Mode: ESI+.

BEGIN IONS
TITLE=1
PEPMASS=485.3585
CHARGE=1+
81.070 18
84.081 77 C5H10N+
85.029 27
91.039 12
102.092 819 C5H12NO+
103.095 43
123.117 52 C9H15+
128.107 67 C7H14NO+
145.050 19
162.076 26
184.169 463 C11H22NO+
185.173 56
202.107 106 C9H16NO4+
302.196 111 C15H28NO5+ loss of C11H21NO
303.200 20
324.217 21
345.240 25
385.269 104 C20H37N2O5+ loss of C6H12O
386.275 23
485.358 999 precursor
END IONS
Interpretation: Likely formula C26H48N2O6 ([M+H]+, ion C26H49N2O6+). Class: Piperidines. Retention 72 s.
Structure candidates for C26H48N2O6 [M+H]+, most likely first: 0.49 CC1(C)CC(OC(=O)CCC(=O)OC2CC(C)(C)N(CCO)C(C)(C)C2)CC(C)(C)N1CCO; 0.05 CCON1C(C)(C)CC(OC(=O)CCC(=O)OC2CC(C)(C)N(OCC)C(C)(C)C2)CC1(C)C; 0.46 not listed

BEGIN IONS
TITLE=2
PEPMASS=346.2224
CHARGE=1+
81.070 54 C6H9+
84.081 39
86.097 18
101.024 13
102.092 999 C5H12NO+
103.095 60
123.117 205 C9H15+
124.120 21
128.107 41 C7H14NO+
145.049 45 C6H9O4+
184.170 26
346.222 519 precursor
END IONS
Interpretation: Likely formula C17H31NO6 ([M+H]+, ion C17H32NO6+). Retention 74 s.
Structure candidates for C17H31NO6 [M+H]+, most likely first: 0.16 CC1(C)CC(OC(=O)CCC(=O)OCCO)CC(C)(C)N1CCO (in silico); 0.05 CC1(C)CC(OCCOC(=O)CCC(=O)O)CC(C)(C)N1CCO (in silico); 0.79 not listed

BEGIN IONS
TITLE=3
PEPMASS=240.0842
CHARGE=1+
89.060 939 C4H9O2+ loss of C5H6NNaO3
90.064 99
95.050 138 C6H7O+ loss of C3H8NNaO4
95.087 63
97.065 73 C6H9O+ loss of C3H6NNaO4
99.045 180 C5H7O2+ loss of C4H8NNaO3
109.065 85 C7H9O+ loss of C2H6NNaO4
123.080 109 C8H11O+ loss of CH4NNaO4
125.061 61
133.086 423 C6H13O3+ loss of C3H2NNaO2
135.081 80
137.023 99 C7H5O3+ loss of C2H10NNaO2
156.027 529 C4H7NNaO4+ loss of C5H8O
165.091 97
177.114 64
183.101 65
195.123 560
205.123 66
223.098 111
223.120 73
223.136 85
240.084 999 precursor
END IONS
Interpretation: Likely formula C9H15NO5 ([M+Na]+, ion C9H15NNaO5+). Class: Carboxylic acids and derivatives. This ion alone may not settle the call. Retention 74 s.

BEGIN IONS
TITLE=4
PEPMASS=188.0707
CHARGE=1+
81.070 100
84.081 73
88.022 67
93.070 88
95.086 77
99.045 75 C5H7O2+ loss of C6H3N
109.066 104
118.065 250 C8H8N+ loss of C3H2O2
121.966 181
123.080 102
127.075 76
129.093 142
130.067 83
137.060 105
141.091 88
144.081 268 C10H10N+ loss of CO2
144.113 92
146.060 999 C9H8NO+ loss of C2H2O
147.064 116
147.117 112
173.081 143
188.070 339 precursor
END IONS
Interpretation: Composition C11H10NO2+; not identified further. Retention 77 s.

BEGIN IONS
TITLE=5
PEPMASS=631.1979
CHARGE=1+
85.029 76 C4H5O2+
88.040 78 C3H6NO2+
134.045 73 C4H8NO4+
146.060 708 C9H8NO+
147.064 72
174.055 423 C10H8NO2+
175.061 65
188.071 592 C11H10NO2+
189.077 66
192.065 123 C10H10NO3+
212.074 56
216.066 329 C12H10NO3+
217.072 47
261.087 213 C13H13N2O4+
289.081 260 C14H13N2O5+
303.098 76 C15H15N2O5+
307.092 999 C14H15N2O6+
308.095 164
331.093 78 C16H15N2O6+
349.103 326 C16H17N2O7+
350.113 62
469.153 54
END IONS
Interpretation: Likely formula C26H34N2O16 ([M+H]+, ion C26H35N2O16+). Retention 79 s.
Structure candidates for C26H34N2O16 [M+H]+, most likely first: 0.10 O=C(O)CC(NC(=O)CC1C(=O)N(C2OC(CO)C(OC3OC(CO)C(O)C(O)C3O)C(O)C2O)c2ccccc21)C(=O)O; 0.03 O=C(O)CC(NC(=O)Cc1cn(C2OC(CO)C(O)C(O)C2OC2OC(CO)C(O)C(O)C2O)c2cccc(O)c12)C(=O)O (in silico); 0.87 not listed

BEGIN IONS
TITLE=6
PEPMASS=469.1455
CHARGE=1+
85.030 135
88.040 45 C3H6NO2+
93.071 111
97.029 39
111.082 125
123.046 90
134.046 44 C4H8NO4+
139.039 185 C7H7O3+
146.060 999 C9H8NO+
147.065 99
174.055 433 C10H8NO2+
181.050 232 C9H9O4+
188.070 577 C11H10NO2+
192.068 120 C13H8N2+•
216.066 260 C12H10NO3+
261.086 208
289.082 225 C14H13N2O5+ loss of C6H12O6
291.089 41
303.102 76
307.092 516
308.101 112 C14H16N2O6+•
349.103 165 C16H17N2O7+ loss of C4H8O4
END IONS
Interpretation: Likely formula C20H24N2O11 ([M+H]+, ion C20H25N2O11+). Retention 80 s.
Structure candidates for C20H24N2O11 [M+H]+, most likely first: 0.18 O=C(O)CC(NC(=O)CC1C(=O)N(C2OC(CO)C(O)C(O)C2O)c2ccccc21)C(=O)O; 0.82 not listed

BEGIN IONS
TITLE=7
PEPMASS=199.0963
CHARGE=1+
93.070 280 C7H9+ loss of C3H6O4
95.050 999 C6H7O+ loss of C4H8O3
95.086 160 C7H11+ loss of C3H4O4
97.065 257 C6H9O+ loss of C4H6O3
99.044 352 C5H7O2+ loss of C5H8O2
107.086 156 C8H11+ loss of C2H4O4
109.066 171
111.081 212 C7H11O+ loss of C3H4O3
121.065 199 C8H9O+ loss of C2H6O3
123.044 147 C7H7O2+ loss of C3H8O2
123.082 139
127.112 148 C8H15O+ loss of C2O3
135.081 387 C9H11O+ loss of CH2O2 + H2O
139.075 249 C8H11O2+ loss of C2H4O2
140.047 334 C7H8O3+•
141.091 141 C8H13O2+ loss of C2H2O2
153.091 360 C9H13O2+ loss of CH2O2
154.088 229
154.125 143
163.075 345 C10H11O2+ loss of 2 H2O
181.086 867 C10H13O3+ loss of H2O
199.096 177 precursor
END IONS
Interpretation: Composition C10H15O4+; not identified further. Retention 81 s.

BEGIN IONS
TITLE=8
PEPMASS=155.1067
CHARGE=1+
79.055 86 C6H7+ loss of C3H8O2
81.070 173 C6H9+ loss of C3H6O2
85.065 125 C5H9O+ loss of C4H6O
91.055 57 C7H7+ loss of C2H8O2
93.070 173 C7H9+ loss of C2H6O2
95.050 639 C6H7O+ loss of C3H8O
95.086 392 C7H11+ loss of C2H4O2
96.053 54
97.065 999 C6H9O+ loss of C3H6O
99.044 427 C5H7O2+ loss of C4H8
109.065 226 C7H9O+ loss of C2H6O
109.102 174 C8H13+ loss of CH2O2
111.044 100 C6H7O2+ loss of C3H8
111.081 244 C7H11O+ loss of C2H4O
113.964 104
123.044 67
127.075 114 C7H11O2+ loss of C2H4
137.060 138
137.096 174 C9H13O+ loss of H2O
139.075 97 C8H11O2+ loss of CH4
140.047 70
155.107 874 precursor
END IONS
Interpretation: Composition C9H15O2+; not identified further. Retention 82 s.

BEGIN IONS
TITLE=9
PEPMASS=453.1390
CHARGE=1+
85.029 183 C4H5O2+
97.030 55
109.030 20
123.044 498 C7H7O2+
124.049 40
127.039 68 C6H7O3+
139.039 999 C7H7O3+
140.033 14
140.042 81
145.050 25
147.044 100 C9H7O2+
151.041 49
153.056 27
163.040 14
165.057 176
166.060 15
207.068 39
213.126 52
225.113 17
273.080 50
291.086 151 C15H15O6+ loss of C6H10O5
292.092 29
END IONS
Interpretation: Likely formula C21H24O11 ([M+H]+, ion C21H25O11+). Class: Flavonoids. Retention 82 s.
Structure candidates for C21H24O11 [M+H]+, most likely first: 0.50 Catechin 7-O-glucopyranoside, OCC1OC(Oc2cc(O)c3c(c2)OC(c2ccc(O)c(O)c2)C(O)C3)C(O)C(O)C1O; 0.17 Catechin-5-O-glucoside, OCC1OC(Oc2cc(O)cc3c2CC(O)C(c2ccc(O)c(O)c2)O3)C(O)C(O)C1O; 0.07 Catechin 4'-O-glucopyranoside, OCC1OC(Oc2ccc(C3Oc4cc(O)cc(O)c4CC3O)cc2O)C(O)C(O)C1O; 0.05 Catechin 3'-glucoside, OCC1OC(Oc2cc(C3Oc4cc(O)cc(O)c4CC3O)ccc2O)C(O)C(O)C1O; 0.21 not listed

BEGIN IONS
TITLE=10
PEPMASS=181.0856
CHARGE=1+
83.050 60 C5H7O+ loss of C5H6O2
93.070 189 C7H9+ loss of C3H4O3
95.050 240 C6H7O+ loss of C4H6O2
95.086 80 C7H11+ loss of C3H2O3
97.065 62 C6H9O+ loss of C4H4O2
99.044 149 C5H7O2+ loss of C5H6O
107.086 98 C8H11+ loss of C2H2O3
109.065 61 C7H9O+ loss of C3H4O2
111.081 58 C7H11O+ loss of C3H2O2
113.964 211
121.065 137 C8H9O+ loss of C2H4O2
123.044 157 C7H7O2+ loss of C3H6O
123.081 999 C8H11O+ loss of C2H2O2
125.060 56 C7H9O2+ loss of C3H4O
131.974 106
135.080 216 C9H11O+ loss of CH2O2
139.075 78 C8H11O2+ loss of C2H2O
153.091 74 C9H13O2+ loss of CO
159.969 62
163.075 153 C10H11O2+ loss of H2O
165.091 166
181.085 287 precursor
END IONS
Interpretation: Ion formula probably C10H13O3+. Retention 83 s.

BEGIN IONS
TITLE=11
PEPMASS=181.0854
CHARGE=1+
91.055 138 C7H7+ loss of C3H6O3
93.070 397 C7H9+ loss of C3H4O3
95.050 281 C6H7O+ loss of C4H6O2
95.086 206 C7H11+ loss of C3H2O3
97.065 196 C6H9O+ loss of C4H4O2
99.044 550 C5H7O2+ loss of C5H6O
107.086 159 C8H11+ loss of C2H2O3
109.101 115 C8H13+ loss of C2O3
113.964 236
119.086 132 C9H11+ loss of CH2O3
121.065 300 C8H9O+ loss of C2H4O2
123.044 140 C7H7O2+ loss of C3H6O
123.081 355 C8H11O+ loss of C2H2O2
125.060 457 C7H9O2+ loss of C3H4O
135.080 241 C9H11O+ loss of CH2O2
137.096 322 C9H13O+ loss of CO2
147.080 130
155.106 173
163.075 157 C10H11O2+ loss of H2O
165.091 436
166.062 136 C9H10O3+•
181.085 999 precursor
END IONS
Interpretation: Level 4: C10H13O3+. Retention 88 s.

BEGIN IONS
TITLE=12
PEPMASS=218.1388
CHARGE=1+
81.071 19
85.065 34
88.040 22
93.070 24
95.050 18
95.086 37
99.044 263 C5H7O2+ loss of C5H13NO2
100.048 20
119.086 19
123.081 61 C8H11O+ loss of C2H9NO3
125.060 37
127.076 70 C7H11O2+ loss of C3H9NO2
134.045 66
137.096 59 C9H13O+ loss of CH7NO3
141.091 47 C8H13O2+ loss of C2H7NO2
147.080 25
155.107 133 C9H15O2+ loss of CH5NO2
165.091 214 C10H13O2+ loss of 2 H2O + NH3
166.094 29
167.107 26
183.102 999 C10H15O3+ loss of H2O + NH3
184.105 131
END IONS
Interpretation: Likely formula C10H16O4 ([M+NH4]+, ion C10H20NO4+). Retention 90 s.
Structure candidates for C10H16O4 [M+NH4]+, most likely first: 0.18 6,9-dioxo-decanoic acid, CC(=O)CCC(=O)CCCCC(=O)O; 0.82 not listed

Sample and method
Listed for the study as a whole: Homo sapiens, environmental samples
Acquired on: Orbitrap (Q-Exactive)
Study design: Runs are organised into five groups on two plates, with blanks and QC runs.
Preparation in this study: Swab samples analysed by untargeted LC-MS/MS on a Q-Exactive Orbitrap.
Material: swab
